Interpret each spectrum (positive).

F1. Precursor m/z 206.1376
dominant: 88.075 [C4H10NO+]; 132.101 [C6H14NO2+ (C3H6O2 lost)]
major: 113.059 [C6H9O2+ (C3H11NO2 lost)]; 206.137 [precursor]
minor: 73.052; 74.060 [C3H8NO+]; 99.043 [C5H7O2+]; 100.075 [C5H10NO+]; 118.085 [C5H12NO2+ (C4H8O2 lost)]; 174.113
What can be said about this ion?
Composition C9H20NO4+; not identified further. (p = 0.99). Retention 105 s.

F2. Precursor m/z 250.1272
dominant: 126.054 [C6H8NO2+]; 158.080 [C7H12NO3+ (C3H8O3 lost)]; 182.080 [C9H12NO3+ (CH8O3 lost)]; 200.090 [C9H14NO4+ (CH6O2 lost)]
major: 98.059 [C5H8NO+]; 130.086 [C6H12NO2+]; 140.070 [C7H10NO2+]; 141.054 [C7H9O3+]; 218.101 [C9H16NO5+ (CH4O lost)]
minor: 84.044 [C4H6NO+]
What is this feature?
C10H20NO6+; most likely C10H19NO6 as [M+H]+. No structure assigned. Class: Organooxygen compounds. (p = 0.98). Retention 106 s.

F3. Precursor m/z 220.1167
dominant: 128.070 [C6H10NO2+ (C3H8O3 lost)]; 170.080 [C8H12NO3+ (CH6O2 lost)]
major: 83.049 [C5H7O+]; 84.044 [C4H6NO+]; 111.043 [C6H7O2+]; 112.075 [C6H10NO+]; 126.054 [C6H8NO2+ (C3H10O3 lost)]; 188.091 [C8H14NO4+ (CH4O lost)]
minor: 60.044 [C2H6NO+]; 156.101 [C8H14NO2+ (CH2O2 + H2O lost)]
Annotation?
C9H18NO5+; most likely C9H17NO5 as [M+H]+. No structure assigned. Class: Organooxygen compounds. (p = 0.96). Retention 106 s.

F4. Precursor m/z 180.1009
dominant: 148.075 [C9H10NO+ (CH4O lost)]; 180.100 [precursor]
major: 121.064 [C8H9O+ (C2H5NO lost)]
minor: 60.080 [C3H10N+]; 91.054 [C7H7+ (C3H7NO2 lost)]; 120.080 [C8H10N+ (C2H4O2 lost)]; 121.028 [C7H5O2+ (C3H9N lost)]; 162.054; 162.090 [C10H12NO+ (H2O lost)]; 163.038
Identity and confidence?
Composition C10H14NO2+; not identified further. (p = 1.00). Retention 107 s.

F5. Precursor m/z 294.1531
dominant: 158.080 [C7H12NO3+]; 212.091 [C10H14NO4+ (C2H10O3 lost)]; 244.117 [C11H18NO5+ (CH6O2 lost)]; 262.127 [C11H20NO6+ (CH4O lost)]; 276.143 [C12H22NO6+ (H2O lost)]
major: 85.028 [C4H5O2+]; 132.065 [C5H10NO3+]; 141.054 [C7H9O3+]; 152.070 [C8H10NO2+]; 277.118
Best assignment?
C12H24NO7+; most likely C12H23NO7 as [M+H]+. No structure assigned. (p = 0.95). Retention 107 s.

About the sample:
Source given for the study: environmental samples
Extract: PPL solid-phase extraction
Method: laboratory 30
Material: algae extract 5% in marine DOM
Dataset: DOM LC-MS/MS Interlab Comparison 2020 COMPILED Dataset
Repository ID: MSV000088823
